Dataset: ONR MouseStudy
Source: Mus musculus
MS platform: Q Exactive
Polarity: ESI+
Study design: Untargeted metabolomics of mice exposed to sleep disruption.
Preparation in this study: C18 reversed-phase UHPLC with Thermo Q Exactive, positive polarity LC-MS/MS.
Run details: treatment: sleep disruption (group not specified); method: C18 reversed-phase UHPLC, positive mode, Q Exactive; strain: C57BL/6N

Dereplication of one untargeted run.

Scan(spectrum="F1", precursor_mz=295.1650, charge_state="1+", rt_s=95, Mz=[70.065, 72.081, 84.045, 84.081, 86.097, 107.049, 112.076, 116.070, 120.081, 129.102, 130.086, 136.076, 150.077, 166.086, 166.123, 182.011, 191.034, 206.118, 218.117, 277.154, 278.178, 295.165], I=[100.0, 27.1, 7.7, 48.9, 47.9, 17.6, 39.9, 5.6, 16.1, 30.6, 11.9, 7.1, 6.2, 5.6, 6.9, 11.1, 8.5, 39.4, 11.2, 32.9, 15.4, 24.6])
Tentative composition C15H23N2O4+. Estimated probability 0.58.
Annotated peaks: 295.165 precursor; 277.154 C15H21N2O3+ (H2O lost); 218.117 C13H16NO2+ (C2H7NO2 lost); 206.118 C12H16NO2+ (C3H7NO2 lost); 166.123 C10H16NO+; 166.086 C9H12NO2+; 136.076 C8H10NO+; 130.086 C6H12NO2+; 129.102 C6H13N2O+; 120.081 C8H10N+; 116.070 C5H10NO2+; 112.076 C6H10NO+; 107.049 C7H7O+; 86.097 C5H12N+; 84.081 C5H10N+; 84.045 C4H6NO+; 72.081 C4H10N+; 70.065 C4H8N+
Chance of each structure for C15H22N2O4 [M+H]+: 2-(6-aminohexanoylamino)-3-(4-hydroxyphenyl)propanoic acid, NCCCCCC(=O)NC(Cc1ccc(O)cc1)C(=O)O 11%; NCCCCC(NC(=O)CCc1ccc(O)cc1)C(=O)O (in silico) 7%; something else 82%

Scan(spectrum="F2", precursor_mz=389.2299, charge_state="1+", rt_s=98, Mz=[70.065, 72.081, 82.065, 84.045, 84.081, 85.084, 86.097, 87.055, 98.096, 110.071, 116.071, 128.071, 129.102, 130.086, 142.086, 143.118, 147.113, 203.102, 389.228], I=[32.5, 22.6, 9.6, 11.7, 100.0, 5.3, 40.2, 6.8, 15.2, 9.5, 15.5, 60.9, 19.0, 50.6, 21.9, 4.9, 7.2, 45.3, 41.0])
Ion C18H33N2O7+, likely [M+H]+ of C18H32N2O7; structure open. Class: Carboxylic acids and derivatives. Estimated probability 0.94.
Annotated peaks: 389.228 precursor; 203.102 C8H15N2O4+; 147.113 C6H15N2O2+; 143.118 C7H15N2O+; 142.086 C7H12NO2+; 130.086 C6H12NO2+; 129.102 C6H13N2O+; 128.071 C6H10NO2+; 116.071 C5H10NO2+; 98.096 C6H12N+; 87.055 C3H7N2O+; 86.097 C5H12N+; 84.081 C5H10N+; 84.045 C4H6NO+; 82.065 C5H8N+; 72.081 C4H10N+; 70.065 C4H8N+

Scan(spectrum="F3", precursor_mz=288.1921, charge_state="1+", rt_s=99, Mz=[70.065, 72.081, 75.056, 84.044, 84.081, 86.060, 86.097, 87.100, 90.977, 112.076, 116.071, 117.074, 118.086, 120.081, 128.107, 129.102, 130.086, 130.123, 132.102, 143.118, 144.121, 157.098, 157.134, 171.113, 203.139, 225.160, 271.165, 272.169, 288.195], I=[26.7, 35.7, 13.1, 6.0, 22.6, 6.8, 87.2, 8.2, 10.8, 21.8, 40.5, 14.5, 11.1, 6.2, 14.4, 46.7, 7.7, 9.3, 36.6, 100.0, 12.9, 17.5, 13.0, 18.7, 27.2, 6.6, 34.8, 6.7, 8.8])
Ion C13H26N3O4+, likely [M+H]+ of C13H25N3O4; structure open. Estimated probability 0.91.
Annotated peaks: 271.165 C13H23N2O4+ (NH3 lost); 225.160 C12H21N2O2+ (CH5NO2 lost); 203.139 C9H19N2O3+ (C4H7NO lost); 171.113 C8H15N2O2+; 157.134 C8H17N2O+; 157.098 C7H13N2O2+; 143.118 C7H15N2O+; 132.102 C6H14NO2+; 130.123 C7H16NO+; 130.086 C6H12NO2+; 129.102 C6H13N2O+; 128.107 C7H14NO+; 120.081 C8H10N+; 118.086 C5H12NO2+; 116.071 C5H10NO2+; 112.076 C6H10NO+; 86.097 C5H12N+; 86.060 C4H8NO+; 84.081 C5H10N+; 84.044 C4H6NO+; 75.056 C2H7N2O+; 72.081 C4H10N+; 70.065 C4H8N+
Chance of each structure for C13H25N3O4 [M+H]+: Gly-Ile-Val, CCC(C)C(NC(=O)CN)C(=O)NC(C(=O)O)C(C)C 23%; Gly-Leu-Val, CC(C)CC(NC(=O)CN)C(=O)NC(C(=O)O)C(C)C 7%; something else 70%

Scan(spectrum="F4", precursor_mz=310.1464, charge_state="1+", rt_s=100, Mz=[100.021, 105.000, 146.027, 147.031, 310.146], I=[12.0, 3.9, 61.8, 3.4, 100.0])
Level 4: C16H23NO3S | [M+H]+.
Annotated peaks: 310.146 precursor; 146.027 C5H8NO2S+; 105.000 C3H5O2S+; 100.021 C4H6NS+

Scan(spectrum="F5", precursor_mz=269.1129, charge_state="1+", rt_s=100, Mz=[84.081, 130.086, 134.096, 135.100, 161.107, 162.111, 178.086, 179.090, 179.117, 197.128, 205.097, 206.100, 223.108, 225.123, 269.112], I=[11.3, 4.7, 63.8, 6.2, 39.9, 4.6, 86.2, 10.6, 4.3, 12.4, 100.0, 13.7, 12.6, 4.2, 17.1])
Ion C12H17N2O5+, likely [M+H]+ of C12H16N2O5; structure open. Estimated probability 0.99.
Annotated peaks: 269.112 precursor; 225.123 C11H17N2O3+ (CO2 lost); 223.108 C11H15N2O3+ (CH2O2 lost); 205.097 C11H13N2O2+ (CH2O2 + H2O lost); 197.128 C10H17N2O2+ (C2O3 lost); 179.117 C10H15N2O+ (C2H2O4 lost); 178.086 C10H12NO2+ (C2H5NO3 lost); 161.107 C10H13N2+; 134.096 C9H12N+; 130.086 C6H12NO2+; 84.081 C5H10N+
Chance of each structure for C12H16N2O5 [M+H]+: NC(CCCCn1c(C=O)ccc1C(=O)O)C(=O)O (in silico) 18%; something else 82%

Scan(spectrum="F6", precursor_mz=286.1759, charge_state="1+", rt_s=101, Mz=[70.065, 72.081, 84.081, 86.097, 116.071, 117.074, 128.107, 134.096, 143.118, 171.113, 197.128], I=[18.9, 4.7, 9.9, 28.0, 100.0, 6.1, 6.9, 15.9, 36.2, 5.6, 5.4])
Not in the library, but it fragments like Valylproline (CC(C)C(N)C(=O)N1CCCC1C(=O)O) offset by +71.0371 = +C3H5NO. (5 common, 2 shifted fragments) Likely C13H23N3O4, observed as [M+H]+. Likely change: an alanine-size residue added. Treat the relationship as a lead only.
Annotated peaks: 143.118 C7H15N2O+; 116.071 C5H10NO2+; 86.097 C5H12N+; 84.081 C5H10N+; 72.081 C4H10N+; 70.065 C4H8N+

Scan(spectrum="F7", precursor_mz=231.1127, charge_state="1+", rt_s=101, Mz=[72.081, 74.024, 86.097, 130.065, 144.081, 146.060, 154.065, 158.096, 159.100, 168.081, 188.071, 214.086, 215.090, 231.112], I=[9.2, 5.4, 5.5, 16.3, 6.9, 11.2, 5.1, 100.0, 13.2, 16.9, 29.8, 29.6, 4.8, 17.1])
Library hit: Tetrahydroharman-3-carboxylic acid; C13H14N2O2; [M+H]+; CC1NC(C(=O)O)Cc2c1[nH]c1ccccc21. Class: Alkaloids and derivatives / Harmala alkaloids.
Annotated peaks: 231.112 precursor; 214.086 C13H12NO2+ (NH3 lost); 188.071 C11H10NO2+ (C2H5N lost); 168.081 C12H10N+ (CH5NO2 lost); 158.096 C11H12N+ (C2H3NO2 lost); 154.065 C11H8N+ (C2H7NO2 lost); 146.060 C9H8NO+ (C4H7NO lost); 144.081 C10H10N+ (C3H5NO2 lost); 130.065 C9H8N+ indolylmethyl (quinolinium); 74.024 C2H4NO2+

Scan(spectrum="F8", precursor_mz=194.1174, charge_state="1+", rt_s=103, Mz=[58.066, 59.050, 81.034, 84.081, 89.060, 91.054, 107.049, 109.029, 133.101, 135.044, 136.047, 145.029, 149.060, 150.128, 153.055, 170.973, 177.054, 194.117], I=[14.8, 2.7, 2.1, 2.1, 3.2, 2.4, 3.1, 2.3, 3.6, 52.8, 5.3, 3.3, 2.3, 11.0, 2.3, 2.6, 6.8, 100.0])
The ion is C11H16NO2+. Estimated probability 1.00.
Annotated peaks: 194.117 precursor; 150.128 C10H16N+ (CO2 lost); 149.060 C9H9O2+ (C2H7N lost); 135.044 C8H7O2+ (C3H9N lost); 133.101 C10H13+ (CH3NO2 lost); 109.029 C6H5O2+ (C5H11N lost); 107.049 C7H7O+ (C4H9NO lost); 91.054 C7H7+; 84.081 C5H10N+; 81.034 C5H5O+; 59.050 C3H7O+; 58.066 C3H8N+
Chance of each structure for C11H16NO2 [M]+: (4-carboxyphenyl)methyl-trimethylazanium, C[N+](C)(C)Cc1ccc(C(=O)O)cc1 15%; something else 85%

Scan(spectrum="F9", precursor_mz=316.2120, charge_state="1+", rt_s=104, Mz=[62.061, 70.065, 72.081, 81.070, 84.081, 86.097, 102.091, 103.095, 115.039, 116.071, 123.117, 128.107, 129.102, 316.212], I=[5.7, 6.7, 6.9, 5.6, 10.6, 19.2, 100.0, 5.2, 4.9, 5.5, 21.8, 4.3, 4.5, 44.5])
Ion C16H30NO5+, likely [M+H]+ of C16H29NO5; structure open. Estimated probability 0.95.
Annotated peaks: 316.212 precursor; 128.107 C7H14NO+; 123.117 C9H15+; 116.071 C5H10NO2+; 115.039 C5H7O3+; 102.091 C5H12NO+; 86.097 C5H12N+; 84.081 C5H10N+; 81.070 C6H9+; 72.081 C4H10N+; 70.065 C4H8N+; 62.061 C2H8NO+
Chance of each structure for C16H29NO5 [M+H]+: COC(=O)CCC(=O)OCCN1C(C)(C)CC(O)CC1(C)C 10%; CC1(C)CC(OC(=O)CCCC(=O)O)CC(C)(C)N1CCO (in silico) 4%; COC(=O)CCC(=O)OC1CC(C)(C)N(CCO)C(C)(C)C1 (in silico) 4%; something else 82%

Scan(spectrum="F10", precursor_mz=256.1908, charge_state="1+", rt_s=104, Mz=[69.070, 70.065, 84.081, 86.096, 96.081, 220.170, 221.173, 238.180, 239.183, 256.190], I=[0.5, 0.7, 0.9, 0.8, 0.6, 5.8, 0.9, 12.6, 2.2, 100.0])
Ion C14H26NO3+, likely [M+H]+ of C14H25NO3; structure open. Estimated probability 0.89.
Annotated peaks: 256.190 precursor; 238.180 C14H24NO2+ (H2O lost); 220.170 C14H22NO+ (2 H2O lost); 96.081 C6H10N+; 86.096 C5H12N+; 84.081 C5H10N+; 70.065 C4H8N+; 69.070 C5H9+

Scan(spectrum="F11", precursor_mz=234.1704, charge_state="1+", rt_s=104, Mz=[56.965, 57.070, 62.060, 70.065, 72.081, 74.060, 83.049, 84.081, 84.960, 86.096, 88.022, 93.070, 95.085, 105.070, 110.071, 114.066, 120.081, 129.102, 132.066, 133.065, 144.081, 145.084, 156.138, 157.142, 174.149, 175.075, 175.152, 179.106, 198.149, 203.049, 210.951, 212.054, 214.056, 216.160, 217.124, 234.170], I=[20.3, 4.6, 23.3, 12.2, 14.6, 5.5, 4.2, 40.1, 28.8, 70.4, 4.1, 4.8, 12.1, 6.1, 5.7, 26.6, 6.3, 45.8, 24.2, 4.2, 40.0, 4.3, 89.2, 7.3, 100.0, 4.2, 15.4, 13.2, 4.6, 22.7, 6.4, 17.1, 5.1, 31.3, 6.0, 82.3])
Ion C11H24NO4+, likely [M+H]+ of C11H23NO4; structure open. Estimated probability 0.94.
Annotated peaks: 234.170 precursor; 216.160 C11H22NO3+ (H2O lost); 198.149 C11H20NO2+ (2 H2O lost); 174.149 C9H20NO2+ (C2H4O2 lost); 156.138 C9H18NO+ (C2H6O3 lost); 132.066 C5H10NO3+; 120.081 C8H10N+; 105.070 C8H9+; 95.085 C7H11+; 93.070 C7H9+; 86.096 C5H12N+; 84.081 C5H10N+; 83.049 C5H7O+; 74.060 C3H8NO+; 72.081 C4H10N+; 70.065 C4H8N+; 62.060 C2H8NO+; 57.070 C4H9+
Chance of each structure for C11H23NO4 [M+H]+: CCCCCC(O)C(CC(=O)O)NCCO (in silico) 11%; something else 89%

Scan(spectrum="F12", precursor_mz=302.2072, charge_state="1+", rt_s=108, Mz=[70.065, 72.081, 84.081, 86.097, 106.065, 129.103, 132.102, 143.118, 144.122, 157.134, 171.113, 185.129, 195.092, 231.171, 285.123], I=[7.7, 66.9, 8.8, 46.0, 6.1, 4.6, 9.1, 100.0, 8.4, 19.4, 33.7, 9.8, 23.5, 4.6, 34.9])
Ion C14H28N3O4+, likely [M+H]+ of C14H27N3O4; structure open. Estimated probability 0.97.
Annotated peaks: 231.171 C11H23N2O3+ (C3H5NO lost); 185.129 C9H17N2O2+; 171.113 C8H15N2O2+; 157.134 C8H17N2O+; 143.118 C7H15N2O+; 132.102 C6H14NO2+; 129.103 C6H13N2O+; 106.065 C7H8N+; 86.097 C5H12N+; 84.081 C5H10N+; 72.081 C4H10N+; 70.065 C4H8N+
Chance of each structure for C14H27N3O4 [M+H]+: Ala-Val-Ile, CCC(C)C(NC(=O)C(NC(=O)C(C)N)C(C)C)C(=O)O 17%; Ala-Val-Leu, CC(C)CC(NC(=O)C(NC(=O)C(C)N)C(C)C)C(=O)O 12%; something else 71%

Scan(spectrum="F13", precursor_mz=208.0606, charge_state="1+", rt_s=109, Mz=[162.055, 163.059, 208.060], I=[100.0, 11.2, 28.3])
Ion C10H10NO4+, likely [M+H]+ of C10H9NO4; structure open. Estimated probability 0.92.
Annotated peaks: 208.060 precursor; 162.055 C9H8NO2+ (CH2O2 lost)

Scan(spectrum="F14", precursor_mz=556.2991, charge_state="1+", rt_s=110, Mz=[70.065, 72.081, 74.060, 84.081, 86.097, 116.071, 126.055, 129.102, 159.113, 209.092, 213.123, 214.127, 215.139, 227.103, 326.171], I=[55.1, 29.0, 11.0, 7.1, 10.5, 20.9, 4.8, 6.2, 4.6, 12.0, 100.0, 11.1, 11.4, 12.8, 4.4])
Ion C25H42N5O9+, likely [M+H]+ of C25H41N5O9; structure open. Estimated probability 0.98.
Annotated peaks: 326.171 C15H24N3O5+; 227.103 C10H15N2O4+; 215.139 C10H19N2O3+; 213.123 C10H17N2O3+; 209.092 C10H13N2O3+; 159.113 C7H15N2O2+; 129.102 C6H13N2O+; 126.055 C6H8NO2+; 116.071 C5H10NO2+; 86.097 C5H12N+; 84.081 C5H10N+; 74.060 C3H8NO+; 72.081 C4H10N+; 70.065 C4H8N+
Chance of each structure for C25H41N5O9 [M+H]+: CC(=O)NC(C(=O)NC(C(=O)NC(C(=O)N1CCCC1C(=O)N1CCCC1C(=O)O)C(C)C)C(C)O)C(C)O (in silico) 20%; something else 80%

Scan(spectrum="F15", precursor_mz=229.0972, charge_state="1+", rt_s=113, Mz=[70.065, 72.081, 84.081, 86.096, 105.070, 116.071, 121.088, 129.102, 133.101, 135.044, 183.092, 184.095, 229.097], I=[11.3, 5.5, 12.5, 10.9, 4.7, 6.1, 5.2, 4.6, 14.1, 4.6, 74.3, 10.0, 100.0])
Tentative composition C13H13N2O2+. Estimated probability 0.79.
Annotated peaks: 229.097 precursor; 183.092 C12H11N2+ (CH2O2 lost); 135.044 C8H7O2+ (C5H6N2 lost); 133.101 C10H13+ (C3N2O2 lost); 105.070 C8H9+; 70.065 C4H8N+

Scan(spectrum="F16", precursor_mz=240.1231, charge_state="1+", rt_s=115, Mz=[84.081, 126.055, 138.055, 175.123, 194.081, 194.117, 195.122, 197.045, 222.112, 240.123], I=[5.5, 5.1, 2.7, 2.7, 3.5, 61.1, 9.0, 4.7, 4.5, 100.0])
Ion C12H18NO4+, likely [M+H]+ of C12H17NO4; structure open. Class: Carboxylic acids and derivatives. Estimated probability 0.96.
Annotated peaks: 240.123 precursor; 222.112 C12H16NO3+ (H2O lost); 194.117 C11H16NO2+ (CH2O2 lost); 194.081 C10H12NO3+ (C2H6O lost); 138.055 C7H8NO2+; 126.055 C6H8NO2+; 84.081 C5H10N+

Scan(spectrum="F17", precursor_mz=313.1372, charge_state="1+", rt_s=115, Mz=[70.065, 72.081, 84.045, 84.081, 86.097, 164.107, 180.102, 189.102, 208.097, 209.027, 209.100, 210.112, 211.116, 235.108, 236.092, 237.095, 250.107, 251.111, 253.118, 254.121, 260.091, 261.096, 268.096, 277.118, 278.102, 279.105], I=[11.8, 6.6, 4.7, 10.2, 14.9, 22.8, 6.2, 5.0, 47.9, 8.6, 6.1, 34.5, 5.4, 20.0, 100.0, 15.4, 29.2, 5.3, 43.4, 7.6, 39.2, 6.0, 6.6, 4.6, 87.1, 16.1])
The ion is C14H21N2O6+. Class: Carboxylic acids and derivatives. Estimated probability 0.99.
Annotated peaks: 278.102 C14H16NO5+ (H2O + NH3 lost); 277.118 C14H17N2O4+ (2 H2O lost); 260.091 C14H14NO4+ (2 H2O + NH3 lost); 253.118 C12H17N2O4+ (C2H4O2 lost); 250.107 C13H16NO4+ (CH5NO2 lost); 236.092 C12H14NO4+ (C2H7NO2 lost); 235.108 C12H15N2O3+ (C2H6O3 lost); 210.112 C11H16NO3+; 208.097 C11H14NO3+; 189.102 C11H13N2O+; 180.102 C10H14NO2+; 164.107 C10H14NO+; 86.097 C5H12N+; 84.081 C5H10N+; 84.045 C4H6NO+; 72.081 C4H10N+; 70.065 C4H8N+

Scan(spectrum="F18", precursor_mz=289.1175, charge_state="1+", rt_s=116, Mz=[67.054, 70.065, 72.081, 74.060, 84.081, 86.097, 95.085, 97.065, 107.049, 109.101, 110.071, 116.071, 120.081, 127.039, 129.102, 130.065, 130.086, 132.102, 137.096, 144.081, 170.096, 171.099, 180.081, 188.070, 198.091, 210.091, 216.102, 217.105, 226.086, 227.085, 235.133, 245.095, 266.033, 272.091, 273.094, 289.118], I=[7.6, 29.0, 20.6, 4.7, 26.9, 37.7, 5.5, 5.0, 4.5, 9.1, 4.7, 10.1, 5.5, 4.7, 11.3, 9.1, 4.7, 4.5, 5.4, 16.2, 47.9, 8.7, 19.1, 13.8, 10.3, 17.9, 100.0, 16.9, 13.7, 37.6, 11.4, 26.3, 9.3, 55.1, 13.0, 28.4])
Ion C15H17N2O4+, likely [M+H]+ of C15H16N2O4; structure open. Estimated probability 0.94.
Annotated peaks: 289.118 precursor; 272.091 C15H14NO4+ (NH3 lost); 226.086 C14H12NO2+ (CH5NO2 lost); 216.102 C13H14NO2+ (C2H3NO2 lost); 210.091 C14H12NO+ (CH5NO3 lost); 198.091 C13H12NO+ (C2H5NO3 lost); 188.070 C11H10NO2+; 180.081 C13H10N+; 170.096 C12H12N+; 144.081 C10H10N+; 137.096 C9H13O+; 130.086 C6H12NO2+; 130.065 C9H8N+; 127.039 C6H7O3+; 120.081 C8H10N+; 116.071 C5H10NO2+; 109.101 C8H13+; 107.049 C7H7O+; 97.065 C6H9O+; 95.085 C7H11+; 86.097 C5H12N+; 84.081 C5H10N+; 74.060 C3H8NO+; 72.081 C4H10N+; 70.065 C4H8N+; 67.054 C5H7+
Chance of each structure for C15H16N2O4 [M+H]+: O=C(O)CCC1NC(C(=O)O)Cc2c1[nH]c1ccccc21 50%; O=C(O)CCC1(C(=O)O)NCCc2c1[nH]c1ccccc21 5%; something else 45%
